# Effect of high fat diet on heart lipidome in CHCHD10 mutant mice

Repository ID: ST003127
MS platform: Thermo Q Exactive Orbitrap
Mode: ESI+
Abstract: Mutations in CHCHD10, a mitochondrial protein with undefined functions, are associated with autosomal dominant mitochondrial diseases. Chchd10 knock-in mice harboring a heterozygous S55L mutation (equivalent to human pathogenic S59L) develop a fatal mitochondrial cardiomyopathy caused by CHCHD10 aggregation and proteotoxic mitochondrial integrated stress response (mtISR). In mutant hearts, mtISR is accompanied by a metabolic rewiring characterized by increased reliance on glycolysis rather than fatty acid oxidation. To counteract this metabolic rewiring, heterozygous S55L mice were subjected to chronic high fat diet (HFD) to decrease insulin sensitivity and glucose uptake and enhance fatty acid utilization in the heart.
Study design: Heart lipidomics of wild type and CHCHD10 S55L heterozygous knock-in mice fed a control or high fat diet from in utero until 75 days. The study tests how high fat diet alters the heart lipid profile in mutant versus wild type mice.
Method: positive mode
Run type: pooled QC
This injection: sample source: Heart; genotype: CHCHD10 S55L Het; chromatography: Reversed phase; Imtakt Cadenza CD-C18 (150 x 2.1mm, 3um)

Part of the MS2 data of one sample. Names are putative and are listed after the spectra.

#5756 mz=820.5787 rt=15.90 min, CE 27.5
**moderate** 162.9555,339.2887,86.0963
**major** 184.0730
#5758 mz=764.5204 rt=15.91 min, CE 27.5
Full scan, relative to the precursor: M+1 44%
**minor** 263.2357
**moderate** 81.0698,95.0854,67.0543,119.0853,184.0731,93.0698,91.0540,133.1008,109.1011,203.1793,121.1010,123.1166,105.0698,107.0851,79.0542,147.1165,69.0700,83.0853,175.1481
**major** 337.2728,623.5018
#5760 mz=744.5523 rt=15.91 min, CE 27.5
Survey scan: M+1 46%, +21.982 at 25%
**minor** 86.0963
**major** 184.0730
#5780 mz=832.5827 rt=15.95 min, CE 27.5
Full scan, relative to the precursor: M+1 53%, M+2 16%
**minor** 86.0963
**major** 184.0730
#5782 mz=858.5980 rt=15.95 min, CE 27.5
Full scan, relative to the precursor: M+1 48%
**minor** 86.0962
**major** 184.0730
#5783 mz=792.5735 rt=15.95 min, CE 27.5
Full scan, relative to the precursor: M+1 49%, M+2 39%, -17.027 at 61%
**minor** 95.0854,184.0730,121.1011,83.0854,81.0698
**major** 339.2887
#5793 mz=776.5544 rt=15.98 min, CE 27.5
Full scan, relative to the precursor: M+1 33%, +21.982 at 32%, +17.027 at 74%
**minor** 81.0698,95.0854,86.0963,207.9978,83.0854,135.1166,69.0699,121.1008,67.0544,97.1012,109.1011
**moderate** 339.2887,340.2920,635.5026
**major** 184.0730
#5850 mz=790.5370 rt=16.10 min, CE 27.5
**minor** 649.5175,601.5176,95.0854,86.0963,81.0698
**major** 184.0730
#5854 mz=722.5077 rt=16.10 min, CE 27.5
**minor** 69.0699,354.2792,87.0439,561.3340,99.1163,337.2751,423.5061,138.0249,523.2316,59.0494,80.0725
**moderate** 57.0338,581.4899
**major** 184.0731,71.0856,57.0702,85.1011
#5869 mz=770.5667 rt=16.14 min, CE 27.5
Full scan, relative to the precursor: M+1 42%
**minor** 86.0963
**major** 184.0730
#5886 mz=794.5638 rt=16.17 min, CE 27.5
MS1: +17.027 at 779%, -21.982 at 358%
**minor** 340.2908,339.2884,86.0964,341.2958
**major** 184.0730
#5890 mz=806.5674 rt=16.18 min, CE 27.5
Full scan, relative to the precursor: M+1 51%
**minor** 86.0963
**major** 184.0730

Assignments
5756 (820.5787): Likely formula C47H82NO8P ([M+H]+, ion C47H83NO8P+). Likely class: Glycerophospholipids.
Annotated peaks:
  339.2887 = C21H39O3+
  86.0963 = C5H12N+
5758 (764.5204): The ion is C43H75NO8P+. Likely class: Glycerophospholipids.
Annotated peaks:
  623.5018 = C41H67O4+
  337.2728 = C21H37O3+
  263.2357 = C18H31O+
  203.1793 = C15H23+
  175.1481 = C13H19+
  147.1165 = C11H15+
  133.1008 = C10H13+
  123.1166 = C9H15+
  121.1010 = C9H13+
  119.0853 = C9H11+
  109.1011 = C8H13+
  107.0851 = C8H11+
  105.0698 = C8H9+
  95.0854 = C7H11+
  93.0698 = C7H9+
  91.0540 = C7H7+
  83.0853 = C6H11+
  81.0698 = C6H9+
  79.0542 = C6H7+
  69.0700 = C5H9+
  67.0543 = C5H7+
5760 (744.5523): Likely formula C41H78NO8P ([M+H]+, ion C41H79NO8P+). Likely class: Glycerophospholipids.
5780 (832.5827): The ion is C48H83NO8P+. Likely class: Glycerophospholipids.
Annotated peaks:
  86.0963 = C5H12N+
5782 (858.5980): Likely formula C50H84NO8P ([M+H]+, ion C50H85NO8P+). Likely class: Glycerophospholipids.
5783 (792.5735): Best ion formula, uncertain: C42H83NO10P+.
Annotated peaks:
  339.2887 = C21H39O3+
  95.0854 = C7H11+
5793 (776.5544): Precursor ion composition C45H79NO7P+; no structure assigned.
Annotated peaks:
  635.5026 = C42H67O4+
  339.2887 = C21H39O3+
  135.1166 = C10H15+
  95.0854 = C7H11+
  86.0963 = C5H12N+
  83.0854 = C6H11+
  81.0698 = C6H9+
5850 (790.5370): The ion is C45H77NO8P+. Likely class: Glycerophospholipids.
Annotated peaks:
  649.5175 = C43H69O4+
  601.5176 = C39H69O4+
  95.0854 = C7H11+
  86.0963 = C5H12N+
5854 (722.5077): Level 4: C41H73NO7P+.
Annotated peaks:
  354.2792 = C24H36NO+
  99.1163 = C7H15+
  87.0439 = C4H7O2+
  85.1011 = C6H13+
  71.0856 = C5H11+
  69.0699 = C5H9+
  59.0494 = C3H7O+
  57.0702 = C4H9+
  57.0338 = C3H5O+
5869 (770.5667): Likely formula C43H80NO8P ([M+H]+, ion C43H81NO8P+). Likely class: Glycerophospholipids.
5886 (794.5638): Likely formula C45H80NO8P ([M+H]+, ion C45H81NO8P+). Likely class: Glycerophospholipids.
5890 (806.5674): [M+H]+ of PC 38:6, C46H80NO8P.
Annotated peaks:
  86.0963 = C5H12N+
